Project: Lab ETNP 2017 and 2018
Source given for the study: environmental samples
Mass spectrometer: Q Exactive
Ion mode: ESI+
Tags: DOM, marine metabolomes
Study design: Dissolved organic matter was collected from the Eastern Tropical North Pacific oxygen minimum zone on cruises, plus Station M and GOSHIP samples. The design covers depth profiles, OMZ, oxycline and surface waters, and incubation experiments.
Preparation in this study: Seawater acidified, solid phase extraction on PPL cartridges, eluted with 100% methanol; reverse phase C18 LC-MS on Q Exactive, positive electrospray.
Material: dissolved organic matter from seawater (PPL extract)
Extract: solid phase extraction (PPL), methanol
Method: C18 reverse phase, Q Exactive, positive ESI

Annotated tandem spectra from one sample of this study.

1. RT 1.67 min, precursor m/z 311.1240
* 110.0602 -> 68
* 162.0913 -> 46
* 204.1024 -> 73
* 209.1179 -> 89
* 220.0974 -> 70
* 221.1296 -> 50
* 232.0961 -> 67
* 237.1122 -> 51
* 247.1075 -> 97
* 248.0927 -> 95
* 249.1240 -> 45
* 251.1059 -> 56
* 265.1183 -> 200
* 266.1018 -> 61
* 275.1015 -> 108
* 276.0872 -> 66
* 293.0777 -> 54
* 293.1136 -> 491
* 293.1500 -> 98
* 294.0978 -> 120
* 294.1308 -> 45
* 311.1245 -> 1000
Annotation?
Ion C14H19N2O6+, likely [M+H]+ of C14H18N2O6; structure open. Estimated probability 0.86.
Fragment ions: 110.0602: C6H8NO+; 162.0913: C10H12NO+ (C4H7NO5 lost); 204.1024: C12H14NO2+ (C2H5NO4 lost); 209.1179: C12H17O3+ (C2H2N2O3 lost); 220.0974: C12H14NO3+ (C2H5NO3 lost); 221.1296: C12H17N2O2+ (C2H2O4 lost); 232.0961: C13H14NO3+ (CH5NO3 lost); 237.1122: C13H17O4+ (CH2N2O2 lost); 247.1075: C13H15N2O3+ (CH2O2 + H2O lost); 248.0927: C13H14NO4+ (CH5NO2 lost); 249.1240: C13H17N2O3+ (CH2O3 lost); 265.1183: C13H17N2O4+ (CH2O2 lost); 266.1018: C13H16NO5+ (CH3NO lost); 276.0872: C14H14NO5+ (H2O + NH3 lost); 293.1136: C14H17N2O5+ (H2O lost); 294.0978: C14H16NO6+ (NH3 lost); 311.1245: precursor

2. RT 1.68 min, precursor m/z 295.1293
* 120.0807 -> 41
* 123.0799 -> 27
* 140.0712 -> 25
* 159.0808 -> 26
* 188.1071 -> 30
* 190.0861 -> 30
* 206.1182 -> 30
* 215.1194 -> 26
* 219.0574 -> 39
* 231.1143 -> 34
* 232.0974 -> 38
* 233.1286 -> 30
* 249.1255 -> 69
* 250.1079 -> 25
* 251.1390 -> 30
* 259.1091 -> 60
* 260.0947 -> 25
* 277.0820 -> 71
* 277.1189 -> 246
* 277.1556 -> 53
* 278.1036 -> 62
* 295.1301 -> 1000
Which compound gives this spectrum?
Ion formula C14H19N2O5+; adduct and structure open. Estimated probability 1.00.
Fragment ions: 120.0807: C8H10N+ (C6H9NO5 lost); 123.0799: C8H11O+ (C6H8N2O4 lost); 140.0712: C7H10NO2+ (C7H9NO3 lost); 159.0808: C11H11O+ (C3H8N2O4 lost); 188.1071: C12H14NO+ (C2H5NO4 lost); 190.0861: C11H12NO2+ (C3H7NO3 lost); 206.1182: C12H16NO2+ (C2H3NO3 lost); 232.0974: C13H14NO3+ (CH5NO2 lost); 233.1286: C13H17N2O2+ (CH2O3 lost); 250.1079: C13H16NO4+ (CH3NO lost); 251.1390: C13H19N2O3+ (CO2 lost); 277.1189: C14H17N2O4+ (H2O lost); 295.1301: precursor

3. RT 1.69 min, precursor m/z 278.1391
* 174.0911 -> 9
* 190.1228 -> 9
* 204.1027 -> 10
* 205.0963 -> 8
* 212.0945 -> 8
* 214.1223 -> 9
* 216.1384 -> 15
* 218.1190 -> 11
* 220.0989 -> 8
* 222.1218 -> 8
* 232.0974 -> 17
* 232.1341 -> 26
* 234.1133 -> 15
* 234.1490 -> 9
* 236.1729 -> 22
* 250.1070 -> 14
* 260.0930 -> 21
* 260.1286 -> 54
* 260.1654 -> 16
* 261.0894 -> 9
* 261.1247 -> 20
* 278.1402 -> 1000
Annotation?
Ion formula C15H20NO4+; adduct and structure open. Estimated probability 1.00.
Fragment ions: 174.0911: C11H12NO+ (C4H8O3 lost); 190.1228: C12H16NO+ (C3H4O3 lost); 204.1027: C12H14NO2+ (C3H6O2 lost); 214.1223: C14H16NO+ (CH2O2 + H2O lost); 216.1384: C14H18NO+ (CH2O3 lost); 232.0974: C13H14NO3+ (C2H6O lost); 232.1341: C14H18NO2+ (CH2O2 lost); 234.1133: C13H16NO3+ (C2H4O lost); 234.1490: C14H20NO2+ (CO2 lost); 250.1070: C13H16NO4+ (C2H4 lost); 260.1286: C15H18NO3+ (H2O lost); 278.1402: precursor

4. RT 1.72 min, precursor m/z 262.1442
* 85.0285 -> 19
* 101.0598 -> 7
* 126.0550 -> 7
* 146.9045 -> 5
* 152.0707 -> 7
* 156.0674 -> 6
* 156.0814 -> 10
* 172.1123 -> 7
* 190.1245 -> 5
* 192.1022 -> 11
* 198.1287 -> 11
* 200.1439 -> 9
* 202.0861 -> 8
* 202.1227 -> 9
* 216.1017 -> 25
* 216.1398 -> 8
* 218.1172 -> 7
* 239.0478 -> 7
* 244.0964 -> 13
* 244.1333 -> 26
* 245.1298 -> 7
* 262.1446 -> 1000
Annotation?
Ion formula C15H20NO3+; adduct and structure open. Estimated probability 0.99.
Fragment ions: 85.0285: C4H5O2+ (C11H15NO lost); 101.0598: C5H9O2+ (C10H11NO lost); 126.0550: C6H8NO2+ (C9H12O lost); 152.0707: C8H10NO2+ (C7H10O lost); 156.0814: C11H10N+ (C4H10O3 lost); 172.1123: C12H14N+ (C3H6O3 lost); 192.1022: C11H14NO2+ (C4H6O lost); 198.1287: C14H16N+ (CH2O2 + H2O lost); 200.1439: C14H18N+ (CH2O3 lost); 202.0861: C12H12NO2+ (C3H8O lost); 202.1227: C13H16NO+ (C2H4O2 lost); 216.1017: C13H14NO2+ (C2H6O lost); 218.1172: C13H16NO2+ (C2H4O lost); 244.1333: C15H18NO2+ (H2O lost); 262.1446: precursor

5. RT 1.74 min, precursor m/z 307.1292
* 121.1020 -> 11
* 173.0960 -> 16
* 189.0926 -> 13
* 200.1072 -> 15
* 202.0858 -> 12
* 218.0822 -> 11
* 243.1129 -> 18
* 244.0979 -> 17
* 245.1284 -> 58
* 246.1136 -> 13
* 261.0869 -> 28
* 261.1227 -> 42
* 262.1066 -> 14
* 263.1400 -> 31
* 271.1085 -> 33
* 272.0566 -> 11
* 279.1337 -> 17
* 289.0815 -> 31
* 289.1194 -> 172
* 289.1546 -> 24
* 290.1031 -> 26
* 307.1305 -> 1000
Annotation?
Ion formula C15H19N2O5+; adduct and structure open. Estimated probability 0.99.
Fragment ions: 121.1020: C9H13+ (C6H6N2O5 lost); 173.0960: C12H13O+ (C3H6N2O4 lost); 200.1072: C13H14NO+ (C2H5NO4 lost); 202.0858: C12H12NO2+ (C3H7NO3 lost); 218.0822: C12H12NO3+ (C3H7NO2 lost); 243.1129: C14H15N2O2+ (CH2O2 + H2O lost); 244.0979: C14H14NO3+ (CH5NO2 lost); 245.1284: C14H17N2O2+ (CH2O3 lost); 246.1136: C14H16NO3+ (CH3NO2 lost); 261.0869: C13H13N2O4+ (C2H6O lost); 261.1227: C14H17N2O3+ (CH2O2 lost); 263.1400: C14H19N2O3+ (CO2 lost); 271.1085: C15H15N2O3+ (2 H2O lost); 279.1337: C14H19N2O4+ (CO lost); 289.1194: C15H17N2O4+ (H2O lost); 290.1031: C15H16NO5+ (NH3 lost); 307.1305: precursor

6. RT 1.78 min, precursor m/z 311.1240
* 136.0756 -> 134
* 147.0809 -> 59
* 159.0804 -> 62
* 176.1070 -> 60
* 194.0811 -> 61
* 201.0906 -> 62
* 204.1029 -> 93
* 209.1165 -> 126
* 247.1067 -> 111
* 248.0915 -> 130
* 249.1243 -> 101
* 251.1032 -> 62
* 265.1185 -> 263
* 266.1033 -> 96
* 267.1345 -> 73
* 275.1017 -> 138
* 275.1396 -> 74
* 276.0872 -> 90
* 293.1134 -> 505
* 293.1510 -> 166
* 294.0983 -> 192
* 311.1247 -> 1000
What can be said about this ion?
Ion C14H19N2O6+, likely [M+H]+ of C14H18N2O6; structure open. Estimated probability 0.83.
Fragment ions: 136.0756: C8H10NO+ (C6H9NO5 lost); 147.0809: C10H11O+ (C4H8N2O5 lost); 159.0804: C11H11O+ (C3H8N2O5 lost); 176.1070: C11H14NO+ (C3H5NO5 lost); 194.0811: C10H12NO3+ (C4H7NO3 lost); 201.0906: C13H13O2+ (CH6N2O4 lost); 204.1029: C12H14NO2+ (C2H5NO4 lost); 209.1165: C12H17O3+ (C2H2N2O3 lost); 248.0915: C13H14NO4+ (CH5NO2 lost); 249.1243: C13H17N2O3+ (CH2O3 lost); 251.1032: C12H15N2O4+ (C2H4O2 lost); 265.1185: C13H17N2O4+ (CH2O2 lost); 266.1033: C13H16NO5+ (CH3NO lost); 267.1345: C13H19N2O4+ (CO2 lost); 276.0872: C14H14NO5+ (H2O + NH3 lost); 293.1134: C14H17N2O5+ (H2O lost); 294.0983: C14H16NO6+ (NH3 lost); 311.1247: precursor

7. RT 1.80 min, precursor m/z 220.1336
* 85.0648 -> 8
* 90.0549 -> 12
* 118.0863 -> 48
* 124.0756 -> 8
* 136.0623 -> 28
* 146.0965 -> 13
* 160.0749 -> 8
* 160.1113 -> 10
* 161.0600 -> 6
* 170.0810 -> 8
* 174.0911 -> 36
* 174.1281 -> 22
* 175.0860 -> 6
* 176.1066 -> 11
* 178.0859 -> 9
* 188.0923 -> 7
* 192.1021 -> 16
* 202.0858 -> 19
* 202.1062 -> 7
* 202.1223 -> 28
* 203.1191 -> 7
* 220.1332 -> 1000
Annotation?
Ion formula C13H18NO2+; adduct and structure open. Estimated probability 1.00.
Fragment ions: 85.0648: C5H9O+ (C8H9NO lost); 90.0549: C3H8NO2+ (C10H10 lost); 118.0863: C5H12NO2+ (C8H6 lost); 124.0756: C7H10NO+ (C6H8O lost); 146.0965: C10H12N+ (C3H6O2 lost); 160.0749: C10H10NO+ (C3H8O lost); 160.1113: C11H14N+ (C2H4O2 lost); 161.0600: C10H9O2+ (C3H9N lost); 174.0911: C11H12NO+ (C2H6O lost); 174.1281: C12H16N+ (CH2O2 lost); 176.1066: C11H14NO+ (C2H4O lost); 178.0859: C10H12NO2+ (C3H6 lost); 192.1021: C11H14NO2+ (C2H4 lost); 202.1223: C13H16NO+ (H2O lost); 220.1332: precursor

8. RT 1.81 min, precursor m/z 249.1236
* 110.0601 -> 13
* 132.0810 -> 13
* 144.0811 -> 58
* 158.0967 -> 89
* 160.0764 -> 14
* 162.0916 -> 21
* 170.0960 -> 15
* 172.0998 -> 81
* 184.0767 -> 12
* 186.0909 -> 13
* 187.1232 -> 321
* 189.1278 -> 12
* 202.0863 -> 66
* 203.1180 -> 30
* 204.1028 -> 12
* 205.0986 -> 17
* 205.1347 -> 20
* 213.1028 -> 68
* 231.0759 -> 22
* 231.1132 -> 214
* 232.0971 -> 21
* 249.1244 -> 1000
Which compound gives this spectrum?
Ion formula C13H17N2O3+; adduct and structure open. Estimated probability 1.00.
Fragment ions: 132.0810: C9H10N+ (C4H7NO3 lost); 144.0811: C10H10N+ (C3H7NO3 lost); 158.0967: C11H12N+ (C2H5NO3 lost); 160.0764: C10H10NO+ (C3H7NO2 lost); 162.0916: C10H12NO+ (C3H5NO2 lost); 170.0960: C12H12N+ (CH5NO3 lost); 172.0998: C11H12N2+•; 186.0909: C12H12NO+ (CH5NO2 lost); 187.1232: C12H15N2+ (CH2O3 lost); 202.0863: C12H12NO2+ (CH5NO lost); 203.1180: C12H15N2O+ (CH2O2 lost); 205.1347: C12H17N2O+ (CO2 lost); 213.1028: C13H13N2O+ (2 H2O lost); 231.1132: C13H15N2O2+ (H2O lost); 232.0971: C13H14NO3+ (NH3 lost); 249.1244: precursor

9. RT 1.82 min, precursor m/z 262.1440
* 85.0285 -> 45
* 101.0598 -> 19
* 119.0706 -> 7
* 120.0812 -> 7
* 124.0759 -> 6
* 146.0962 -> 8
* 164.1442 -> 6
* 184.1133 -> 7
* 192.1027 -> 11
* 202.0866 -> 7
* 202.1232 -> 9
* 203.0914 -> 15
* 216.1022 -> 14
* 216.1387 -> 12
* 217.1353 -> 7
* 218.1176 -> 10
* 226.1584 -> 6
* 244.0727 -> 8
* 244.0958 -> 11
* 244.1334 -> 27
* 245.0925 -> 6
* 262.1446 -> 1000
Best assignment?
Ion formula C15H20NO3+; adduct and structure open. Estimated probability 0.99.
Fragment ions: 85.0285: C4H5O2+ (C11H15NO lost); 101.0598: C5H9O2+ (C10H11NO lost); 119.0706: C5H11O3+ (C10H9N lost); 120.0812: C8H10N+ (C7H10O3 lost); 124.0759: C7H10NO+ (C8H10O2 lost); 146.0962: C10H12N+ (C5H8O3 lost); 164.1442: C11H18N+ (C4H2O3 lost); 192.1027: C11H14NO2+ (C4H6O lost); 202.0866: C12H12NO2+ (C3H8O lost); 202.1232: C13H16NO+ (C2H4O2 lost); 216.1022: C13H14NO2+ (C2H6O lost); 216.1387: C14H18NO+ (CH2O2 lost); 218.1176: C13H16NO2+ (C2H4O lost); 244.1334: C15H18NO2+ (H2O lost); 262.1446: precursor

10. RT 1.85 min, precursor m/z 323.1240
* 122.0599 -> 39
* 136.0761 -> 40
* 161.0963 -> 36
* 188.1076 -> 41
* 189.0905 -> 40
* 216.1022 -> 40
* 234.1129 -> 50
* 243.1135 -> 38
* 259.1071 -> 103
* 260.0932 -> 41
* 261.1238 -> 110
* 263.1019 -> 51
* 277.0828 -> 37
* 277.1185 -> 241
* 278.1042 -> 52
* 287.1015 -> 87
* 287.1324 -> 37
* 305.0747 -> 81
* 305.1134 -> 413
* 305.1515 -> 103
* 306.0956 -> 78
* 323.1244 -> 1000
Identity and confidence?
Ion formula C15H19N2O6+; adduct and structure open. Estimated probability 0.99.
Fragment ions: 122.0599: C7H8NO+; 136.0761: C8H10NO+ (C7H9NO5 lost); 161.0963: C11H13O+ (C4H6N2O5 lost); 188.1076: C12H14NO+ (C3H5NO5 lost); 189.0905: C12H13O2+ (C3H6N2O4 lost); 216.1022: C13H14NO2+ (C2H5NO4 lost); 234.1129: C13H16NO3+ (C2H3NO3 lost); 243.1135: C14H15N2O2+ (CH4O4 lost); 259.1071: C14H15N2O3+ (CH2O2 + H2O lost); 261.1238: C14H17N2O3+ (CH2O3 lost); 277.0828: C13H13N2O5+ (C2H6O lost); 277.1185: C14H17N2O4+ (CH2O2 lost); 305.1134: C15H17N2O5+ (H2O lost); 323.1244: precursor

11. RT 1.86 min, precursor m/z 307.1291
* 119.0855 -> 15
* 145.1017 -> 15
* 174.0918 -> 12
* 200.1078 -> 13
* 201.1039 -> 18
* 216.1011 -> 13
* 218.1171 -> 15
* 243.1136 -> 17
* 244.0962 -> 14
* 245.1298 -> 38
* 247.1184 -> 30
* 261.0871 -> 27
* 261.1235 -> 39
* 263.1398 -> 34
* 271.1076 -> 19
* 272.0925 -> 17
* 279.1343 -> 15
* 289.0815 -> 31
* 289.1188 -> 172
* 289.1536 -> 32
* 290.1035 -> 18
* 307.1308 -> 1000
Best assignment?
Ion formula C15H19N2O5+; adduct and structure open. Estimated probability 1.00.
Fragment ions: 119.0855: C9H11+ (C6H8N2O5 lost); 145.1017: C11H13+ (C4H6N2O5 lost); 174.0918: C11H12NO+ (C4H7NO4 lost); 200.1078: C13H14NO+ (C2H5NO4 lost); 218.1171: C13H16NO2+ (C2H3NO3 lost); 243.1136: C14H15N2O2+ (CH2O2 + H2O lost); 244.0962: C14H14NO3+ (CH5NO2 lost); 261.0871: C13H13N2O4+ (C2H6O lost); 261.1235: C14H17N2O3+ (CH2O2 lost); 263.1398: C14H19N2O3+ (CO2 lost); 271.1076: C15H15N2O3+ (2 H2O lost); 272.0925: C15H14NO4+ (H2O + NH3 lost); 279.1343: C14H19N2O4+ (CO lost); 289.1188: C15H17N2O4+ (H2O lost); 290.1035: C15H16NO5+ (NH3 lost); 307.1308: precursor

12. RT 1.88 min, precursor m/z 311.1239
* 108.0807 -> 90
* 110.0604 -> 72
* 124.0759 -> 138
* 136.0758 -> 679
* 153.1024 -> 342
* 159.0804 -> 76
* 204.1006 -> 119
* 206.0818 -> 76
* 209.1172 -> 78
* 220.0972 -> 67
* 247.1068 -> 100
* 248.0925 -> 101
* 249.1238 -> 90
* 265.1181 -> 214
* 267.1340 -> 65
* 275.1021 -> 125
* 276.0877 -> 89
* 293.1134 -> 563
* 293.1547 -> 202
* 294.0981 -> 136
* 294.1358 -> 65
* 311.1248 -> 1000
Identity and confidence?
Ion C14H19N2O6+, likely [M+H]+ of C14H18N2O6; structure open. Estimated probability 0.73.
Fragment ions: 108.0807: C7H10N+; 110.0604: C6H8NO+; 124.0759: C7H10NO+ (C7H9NO5 lost); 136.0758: C8H10NO+ (C6H9NO5 lost); 153.1024: C8H13N2O+ (C6H6O5 lost); 159.0804: C11H11O+ (C3H8N2O5 lost); 206.0818: C11H12NO3+ (C3H7NO3 lost); 209.1172: C12H17O3+ (C2H2N2O3 lost); 220.0972: C12H14NO3+ (C2H5NO3 lost); 248.0925: C13H14NO4+ (CH5NO2 lost); 249.1238: C13H17N2O3+ (CH2O3 lost); 265.1181: C13H17N2O4+ (CH2O2 lost); 267.1340: C13H19N2O4+ (CO2 lost); 275.1021: C14H15N2O4+ (2 H2O lost); 276.0877: C14H14NO5+ (H2O + NH3 lost); 293.1134: C14H17N2O5+ (H2O lost); 294.0981: C14H16NO6+ (NH3 lost); 311.1248: precursor

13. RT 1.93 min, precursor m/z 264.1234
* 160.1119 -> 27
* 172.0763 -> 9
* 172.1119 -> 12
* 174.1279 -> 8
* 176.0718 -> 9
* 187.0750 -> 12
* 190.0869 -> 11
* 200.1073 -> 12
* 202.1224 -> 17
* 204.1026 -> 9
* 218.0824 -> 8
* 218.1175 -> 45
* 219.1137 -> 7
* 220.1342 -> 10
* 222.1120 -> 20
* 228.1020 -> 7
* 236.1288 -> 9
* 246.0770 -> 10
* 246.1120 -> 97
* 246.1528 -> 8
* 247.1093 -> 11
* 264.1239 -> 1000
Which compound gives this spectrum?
Ion formula C14H18NO4+; adduct and structure open. Estimated probability 1.00.
Fragment ions: 160.1119: C11H14N+ (C3H4O4 lost); 172.0763: C11H10NO+ (C3H8O3 lost); 172.1119: C12H14N+ (C2H4O4 lost); 174.1279: C12H16N+ (C2H2O4 lost); 176.0718: C10H10NO2+ (C4H8O2 lost); 187.0750: C12H11O2+ (C2H7NO2 lost); 190.0869: C11H12NO2+ (C3H6O2 lost); 200.1073: C13H14NO+ (CH2O2 + H2O lost); 202.1224: C13H16NO+ (CH2O3 lost); 204.1026: C12H14NO2+ (C2H4O2 lost); 218.1175: C13H16NO2+ (CH2O2 lost); 220.1342: C13H18NO2+ (CO2 lost); 222.1120: C12H16NO3+ (C2H2O lost); 228.1020: C14H14NO2+ (2 H2O lost); 236.1288: C13H18NO3+ (CO lost); 246.1120: C14H16NO3+ (H2O lost); 264.1239: precursor

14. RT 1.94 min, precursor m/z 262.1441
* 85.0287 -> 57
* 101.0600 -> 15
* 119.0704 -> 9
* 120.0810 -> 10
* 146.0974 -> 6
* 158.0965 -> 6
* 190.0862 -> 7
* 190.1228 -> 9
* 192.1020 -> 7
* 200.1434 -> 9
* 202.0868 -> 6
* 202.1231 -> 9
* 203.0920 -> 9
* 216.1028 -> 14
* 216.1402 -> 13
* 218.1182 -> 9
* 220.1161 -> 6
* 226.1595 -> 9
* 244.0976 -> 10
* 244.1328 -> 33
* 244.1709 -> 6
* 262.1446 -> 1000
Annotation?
Ion formula C15H20NO3+; adduct and structure open. Estimated probability 0.99.
Fragment ions: 85.0287: C4H5O2+ (C11H15NO lost); 101.0600: C5H9O2+ (C10H11NO lost); 119.0704: C5H11O3+ (C10H9N lost); 120.0810: C8H10N+ (C7H10O3 lost); 146.0974: C10H12N+ (C5H8O3 lost); 158.0965: C11H12N+ (C4H8O3 lost); 190.0862: C11H12NO2+ (C4H8O lost); 190.1228: C12H16NO+ (C3H4O2 lost); 192.1020: C11H14NO2+ (C4H6O lost); 200.1434: C14H18N+ (CH2O3 lost); 202.0868: C12H12NO2+ (C3H8O lost); 202.1231: C13H16NO+ (C2H4O2 lost); 216.1028: C13H14NO2+ (C2H6O lost); 218.1182: C13H16NO2+ (C2H4O lost); 244.1328: C15H18NO2+ (H2O lost); 262.1446: precursor

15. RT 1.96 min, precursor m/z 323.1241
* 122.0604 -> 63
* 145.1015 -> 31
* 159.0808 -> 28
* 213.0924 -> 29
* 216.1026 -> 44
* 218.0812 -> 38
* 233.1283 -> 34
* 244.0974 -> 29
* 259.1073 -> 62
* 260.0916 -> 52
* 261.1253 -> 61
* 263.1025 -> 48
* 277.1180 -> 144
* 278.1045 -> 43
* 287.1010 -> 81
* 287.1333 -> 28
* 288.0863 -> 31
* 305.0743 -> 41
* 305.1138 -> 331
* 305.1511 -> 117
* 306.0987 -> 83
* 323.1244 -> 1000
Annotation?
Ion formula C15H19N2O6+; adduct and structure open. Estimated probability 0.99.
Fragment ions: 122.0604: C7H8NO+; 145.1015: C11H13+ (C4H6N2O6 lost); 159.0808: C11H11O+ (C4H8N2O5 lost); 216.1026: C13H14NO2+ (C2H5NO4 lost); 218.0812: C12H12NO3+ (C3H7NO3 lost); 233.1283: C13H17N2O2+ (C2H2O4 lost); 244.0974: C14H14NO3+ (CH5NO3 lost); 259.1073: C14H15N2O3+ (CH2O2 + H2O lost); 260.0916: C14H14NO4+ (CH5NO2 lost); 263.1025: C13H15N2O4+ (C2H4O2 lost); 277.1180: C14H17N2O4+ (CH2O2 lost); 288.0863: C15H14NO5+ (H2O + NH3 lost); 305.1138: C15H17N2O5+ (H2O lost); 323.1244: precursor

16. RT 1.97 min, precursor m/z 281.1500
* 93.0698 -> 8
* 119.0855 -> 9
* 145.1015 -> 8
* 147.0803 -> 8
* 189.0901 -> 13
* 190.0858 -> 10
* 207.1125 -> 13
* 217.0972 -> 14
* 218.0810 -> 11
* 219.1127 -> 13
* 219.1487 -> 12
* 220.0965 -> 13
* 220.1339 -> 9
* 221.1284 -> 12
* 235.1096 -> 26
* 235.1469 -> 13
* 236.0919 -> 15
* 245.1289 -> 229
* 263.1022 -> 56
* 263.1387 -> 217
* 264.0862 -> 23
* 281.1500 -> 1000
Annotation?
Ion formula C14H21N2O4+; adduct and structure open. Estimated probability 0.99.
Possible structures for C14H20N2O4 [M+H]+ (probability): 0.15 NCCCC(NC(Cc1ccccc1)C(=O)O)C(=O)O; 0.09 2,5-bis(propylamino)terephthalic acid, CCCNc1cc(C(=O)O)c(NCCC)cc1C(=O)O; 0.76 not listed
Fragment ions: 190.0858: C11H12NO2+ (C3H9NO2 lost); 207.1125: C11H15N2O2+ (C3H6O2 lost); 217.0972: C12H13N2O2+ (C2H8O2 lost); 218.0810: C12H12NO3+ (C2H9NO lost); 219.1127: C12H15N2O2+ (C2H6O2 lost); 219.1487: C13H19N2O+ (CH2O3 lost); 220.0965: C12H14NO3+ (C2H7NO lost); 221.1284: C12H17N2O2+ (C2H4O2 lost); 236.0919: C12H14NO4+ (C2H7N lost); 245.1289: C14H17N2O2+ (2 H2O lost); 263.1387: C14H19N2O3+ (H2O lost); 281.1500: precursor

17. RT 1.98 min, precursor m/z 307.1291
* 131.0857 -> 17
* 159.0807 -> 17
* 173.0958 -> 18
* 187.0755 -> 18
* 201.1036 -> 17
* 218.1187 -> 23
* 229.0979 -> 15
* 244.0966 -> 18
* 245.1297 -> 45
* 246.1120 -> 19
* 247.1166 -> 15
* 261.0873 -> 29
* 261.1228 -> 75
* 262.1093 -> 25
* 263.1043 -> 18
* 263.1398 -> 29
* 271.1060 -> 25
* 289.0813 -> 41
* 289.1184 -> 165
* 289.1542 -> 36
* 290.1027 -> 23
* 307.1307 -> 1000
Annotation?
Ion formula C15H19N2O5+; adduct and structure open. Estimated probability 1.00.
Fragment ions: 131.0857: C10H11+ (C5H8N2O5 lost); 159.0807: C11H11O+ (C4H8N2O4 lost); 173.0958: C12H13O+ (C3H6N2O4 lost); 187.0755: C12H11O2+ (C3H8N2O3 lost); 218.1187: C13H16NO2+ (C2H3NO3 lost); 229.0979: C13H13N2O2+ (C2H6O3 lost); 244.0966: C14H14NO3+ (CH5NO2 lost); 246.1120: C14H16NO3+ (CH3NO2 lost); 261.0873: C13H13N2O4+ (C2H6O lost); 261.1228: C14H17N2O3+ (CH2O2 lost); 263.1398: C14H19N2O3+ (CO2 lost); 289.1184: C15H17N2O4+ (H2O lost); 290.1027: C15H16NO5+ (NH3 lost); 307.1307: precursor

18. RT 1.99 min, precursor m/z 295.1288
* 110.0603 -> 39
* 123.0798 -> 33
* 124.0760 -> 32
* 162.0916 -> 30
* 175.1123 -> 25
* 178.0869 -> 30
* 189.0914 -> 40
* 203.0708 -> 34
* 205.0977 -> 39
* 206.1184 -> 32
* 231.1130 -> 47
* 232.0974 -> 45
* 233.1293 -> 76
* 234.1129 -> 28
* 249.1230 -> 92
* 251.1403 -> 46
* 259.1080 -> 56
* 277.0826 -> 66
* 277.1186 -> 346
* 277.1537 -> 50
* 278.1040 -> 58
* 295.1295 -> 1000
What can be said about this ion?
Ion formula C14H19N2O5+; adduct and structure open. Estimated probability 1.00.
Fragment ions: 110.0603: C6H8NO+ (C8H11NO4 lost); 123.0798: C8H11O+ (C6H8N2O4 lost); 124.0760: C7H10NO+ (C7H9NO4 lost); 162.0916: C10H12NO+ (C4H7NO4 lost); 175.1123: C12H15O+ (C2H4N2O4 lost); 178.0869: C10H12NO2+ (C4H7NO3 lost); 189.0914: C12H13O2+ (C2H6N2O3 lost); 203.0708: C12H11O3+ (C2H8N2O2 lost); 205.0977: C11H13N2O2+ (C3H6O3 lost); 206.1184: C12H16NO2+ (C2H3NO3 lost); 231.1130: C13H15N2O2+ (CH2O2 + H2O lost); 232.0974: C13H14NO3+ (CH5NO2 lost); 233.1293: C13H17N2O2+ (CH2O3 lost); 234.1129: C13H16NO3+ (CH3NO2 lost); 249.1230: C13H17N2O3+ (CH2O2 lost); 259.1080: C14H15N2O3+ (2 H2O lost); 277.1186: C14H17N2O4+ (H2O lost); 295.1295: precursor

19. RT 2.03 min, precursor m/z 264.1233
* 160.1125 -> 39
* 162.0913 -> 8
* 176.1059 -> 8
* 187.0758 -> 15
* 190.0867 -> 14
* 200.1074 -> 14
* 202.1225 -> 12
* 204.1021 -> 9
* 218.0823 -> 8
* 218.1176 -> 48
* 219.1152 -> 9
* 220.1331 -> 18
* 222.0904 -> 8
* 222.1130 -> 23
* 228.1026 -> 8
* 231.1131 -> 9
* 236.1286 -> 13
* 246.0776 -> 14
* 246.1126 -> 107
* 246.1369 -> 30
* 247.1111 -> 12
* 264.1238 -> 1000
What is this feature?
Ion formula C14H18NO4+; adduct and structure open. Estimated probability 1.00.
Fragment ions: 160.1125: C11H14N+ (C3H4O4 lost); 162.0913: C10H12NO+ (C4H6O3 lost); 187.0758: C12H11O2+ (C2H7NO2 lost); 190.0867: C11H12NO2+ (C3H6O2 lost); 200.1074: C13H14NO+ (CH2O2 + H2O lost); 202.1225: C13H16NO+ (CH2O3 lost); 204.1021: C12H14NO2+ (C2H4O2 lost); 218.0823: C12H12NO3+ (C2H6O lost); 218.1176: C13H16NO2+ (CH2O2 lost); 220.1331: C13H18NO2+ (CO2 lost); 222.1130: C12H16NO3+ (C2H2O lost); 228.1026: C14H14NO2+ (2 H2O lost); 236.1286: C13H18NO3+ (CO lost); 246.1126: C14H16NO3+ (H2O lost); 264.1238: precursor

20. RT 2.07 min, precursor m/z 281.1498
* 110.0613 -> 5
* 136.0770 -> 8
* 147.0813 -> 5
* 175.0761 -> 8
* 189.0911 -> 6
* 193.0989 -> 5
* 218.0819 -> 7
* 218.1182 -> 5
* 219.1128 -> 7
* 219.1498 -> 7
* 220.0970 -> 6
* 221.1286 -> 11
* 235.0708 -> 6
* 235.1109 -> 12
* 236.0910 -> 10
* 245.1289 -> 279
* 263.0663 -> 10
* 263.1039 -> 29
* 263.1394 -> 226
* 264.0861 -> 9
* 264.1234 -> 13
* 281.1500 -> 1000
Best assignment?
Ion formula C14H21N2O4+; adduct and structure open. Estimated probability 0.99.
Possible structures for C14H20N2O4 [M+H]+ (probability): 0.16 NCCCC(NC(Cc1ccccc1)C(=O)O)C(=O)O; 0.09 2,5-bis(propylamino)terephthalic acid, CCCNc1cc(C(=O)O)c(NCCC)cc1C(=O)O; 0.75 not listed
Fragment ions: 245.1289: C14H17N2O2+ (2 H2O lost); 263.1394: C14H19N2O3+ (H2O lost); 264.1234: C14H18NO4+ (NH3 lost); 281.1500: precursor
